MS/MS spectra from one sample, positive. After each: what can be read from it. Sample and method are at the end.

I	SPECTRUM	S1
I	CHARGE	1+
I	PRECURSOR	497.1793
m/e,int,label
497.1788,100,precursor
381.0963,19,C19H18NaO7+
233.0792,15,
382.0980,6,
234.0796,3,
-> Ion C25H30NaO9+, likely [M+Na]+ of C25H30O9; structure open. Class: Benzene and substituted derivatives. Estimated probability 0.92. Eluted at 6.1 min.

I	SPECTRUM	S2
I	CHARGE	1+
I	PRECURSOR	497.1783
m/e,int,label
497.1784,100,precursor
381.0950,42,C19H18NaO7+
233.0776,32,C11H14NaO4+
382.0998,6,
234.0793,4,
383.0973,2,
261.1090,2,
277.0676,1,
157.0831,1,
-> Ion C25H30NaO9+, likely [M+Na]+ of C25H30O9; structure open. Class: Benzene and substituted derivatives. Estimated probability 0.92. Eluted at 6.1 min.

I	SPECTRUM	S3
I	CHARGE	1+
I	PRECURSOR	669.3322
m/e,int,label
373.2279,100,
391.2365,24,
355.2172,18,
669.3389,14,
374.2309,13,
392.2386,10,
337.1006,7,
353.0787,6,
399.0800,5,C23H12FN2O4+
338.1089,5,C22H13FN3+
149.0590,4,
407.0588,4,
375.2260,3,
667.3262,3,
353.1944,3,
371.2146,3,
371.0823,3,
-> C36H42FN8O4+ fits the precursor and fragments; [M+H]+ of C36H41FN8O4. Structure not assigned. Eluted at 6.6 min.

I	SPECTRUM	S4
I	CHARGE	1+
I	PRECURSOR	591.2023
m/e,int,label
307.0948,100,
163.0761,34,C10H11O2+
308.1008,30,
337.1055,7,
105.0296,6,
215.0217,5,
589.4033,4,
-> The ion is C34H32NaO8+. Class: Benzene and substituted derivatives. Estimated probability 0.99. Eluted at 6.9 min.

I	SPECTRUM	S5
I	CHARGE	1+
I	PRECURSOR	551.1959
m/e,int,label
149.0606,100,C9H9O2+
105.0344,14,C7H5O+
150.0642,9,
193.0872,5,C11H13O3+
106.0378,1,
151.0668,1,
-> The ion is C30H31O10+. Class: Benzene and substituted derivatives. Estimated probability 0.99. Eluted at 7.1 min.

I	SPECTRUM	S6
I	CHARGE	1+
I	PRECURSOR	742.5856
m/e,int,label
262.2537,100,C18H32N+
263.2571,25,
544.5096,19,C36H66NO2+
562.5176,15,C36H68NO3+
280.2661,13,
250.2524,10,C17H32N+
545.5103,9,
563.5225,7,
233.2279,5,C17H29+
724.5795,5,
245.2280,5,C18H29+
546.5237,4,C36H68NO2+
532.5057,4,
264.2619,4,
300.2925,3,
725.5745,3,
533.5176,3,
281.2662,3,
121.1026,3,
547.5344,3,
251.2577,2,
564.5300,2,
247.2408,2,
219.2124,2,
366.3443,2,
282.2835,2,
234.2259,1,
119.0848,1,
-> Ion C42H80NO9+, likely [M+H]+ of C42H79NO9; structure open. Class: Sphingolipids. Estimated probability 1.00. Eluted at 10.4 min.

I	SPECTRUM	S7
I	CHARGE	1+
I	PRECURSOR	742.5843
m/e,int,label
262.2533,100,C18H32N+
544.5093,23,C36H66NO2+
263.2564,21,
562.5207,16,C36H68NO3+
280.2637,14,C18H34NO+
250.2553,12,
545.5112,11,
299.0594,11,
300.2878,8,C18H38NO2+
546.5205,7,
724.5672,7,
359.0312,6,
563.5218,6,
239.0945,6,
532.5151,5,
233.2260,5,C17H29+
149.0449,4,C5H9O5+
300.0547,4,
167.0562,4,
344.9736,4,
725.5690,4,
301.0582,4,
225.0446,4,
245.2223,4,
281.0538,3,
251.2624,3,
355.0716,3,
282.2856,2,
-> Ion C42H80NO9+, likely [M+H]+ of C42H79NO9; structure open. Class: Sphingolipids. Estimated probability 0.97. Eluted at 10.4 min.

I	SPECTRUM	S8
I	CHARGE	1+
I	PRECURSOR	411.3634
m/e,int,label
411.3634,100,precursor
175.1122,17,C12H15O+
161.0961,15,C11H13O+
275.2739,13,C20H35+
135.1179,10,C10H15+
163.1490,9,C12H19+
149.0961,8,C10H13O+
149.1325,6,C11H17+
163.1129,6,
177.1638,6,C13H21+
95.0859,5,C7H11+
121.1007,5,C9H13+
107.0855,5,C8H11+
109.1009,4,C8H13+
81.0710,4,
123.1169,4,C9H15+
97.0650,3,C6H9O+
157.1010,3,C12H13+
145.0997,3,
93.0700,3,
393.3524,3,C29H45+
171.1166,3,C13H15+
353.3223,3,C26H41+
119.0866,3,C9H11+
159.1155,3,
189.1294,3,
111.1180,3,
133.1022,3,C10H13+
-> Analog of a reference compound (CC(C)CCCC(C)C1CCC2C3=CC=C4CC(=O)CCC4(C)C3CCC21C); mass difference +28.0313, +C2H4. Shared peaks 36, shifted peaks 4. That gives C29H46O ([M+H]+). Eluted at 11.0 min.

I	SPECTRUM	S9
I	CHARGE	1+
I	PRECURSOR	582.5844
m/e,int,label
312.2899,100,C19H38NO2+
313.2935,25,
558.0150,16,
344.3553,10,
564.5742,9,C37H74NO2+
565.5773,8,
582.5793,6,precursor
280.2678,4,
-> Ion C37H76NO3+, likely [M+H]+ of C37H75NO3; structure open. Class: Fatty Acyls. Estimated probability 0.95. Eluted at 11.3 min.
Possible structures for C37H75NO3 [M+H]+ (probability): CCCCCCCCCCCCCCCCCCOCC(O)CNC(=O)CCCCCCCCCCCCCCC (in silico) 0.04; N-(2,3-dihydroxypropyl)-N-octadecylhexadecanamide, CCCCCCCCCCCCCCCCCCN(CC(O)CO)C(=O)CCCCCCCCCCCCCCC 0.04; CCCCCCCCCCCCCCCCCCOCC(CO)NC(=O)CCCCCCCCCCCCCCC (in silico) 0.03; not listed 0.89

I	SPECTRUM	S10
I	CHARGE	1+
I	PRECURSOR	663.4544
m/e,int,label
495.2669,100,C30H40O4P+
551.3297,65,C34H48O4P+
496.2709,41,
439.2038,37,C26H32O4P+
607.3909,34,C38H56O4P+
552.3334,23,
608.3979,15,C38H57O4P+•
663.4543,14,precursor
383.1418,11,C22H24O4P+
440.2054,10,
497.2740,6,
553.3330,4,
609.3950,3,
384.1460,2,
307.1086,2,
363.1681,2,
441.2180,1,
364.1751,1,
-> Neutral formula C42H63O4P ([M+H]+); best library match Tris(2,4-di-tert-butylphenyl)phosphate, SMILES CC(C)(C)c1ccc(OP(=O)(Oc2ccc(C(C)(C)C)cc2C(C)(C)C)Oc2ccc(C(C)(C)C)cc2C(C)(C)C)c(C(C)(C)C)c1. Belongs to Organic acids and derivatives > Organic phosphoric acids and derivatives. Eluted at 11.7 min.

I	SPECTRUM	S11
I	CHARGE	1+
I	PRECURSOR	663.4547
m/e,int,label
495.2670,100,C30H40O4P+
551.3297,61,C34H48O4P+
439.2044,37,C26H32O4P+
607.3928,31,C38H56O4P+
496.2695,31,
552.3333,19,
608.3943,13,
663.4554,12,precursor
440.2071,11,
383.1420,8,C22H24O4P+
497.2737,5,
553.3356,5,
609.3988,2,
327.0779,2,C18H16O4P+
384.1418,2,
441.2130,2,
363.1722,1,
307.1091,1,
147.1170,1,
-> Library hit: Tris(2,4-di-tert-butylphenyl)phosphate; C42H63O4P; [M+H]+; CC(C)(C)c1ccc(OP(=O)(Oc2ccc(C(C)(C)C)cc2C(C)(C)C)Oc2ccc(C(C)(C)C)cc2C(C)(C)C)c(C(C)(C)C)c1. Eluted at 11.7 min.

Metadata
Mass spectrometer: maXis
Study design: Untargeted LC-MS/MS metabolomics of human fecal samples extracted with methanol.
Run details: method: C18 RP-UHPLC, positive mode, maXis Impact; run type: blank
Study: DDW fecal samples
Accession: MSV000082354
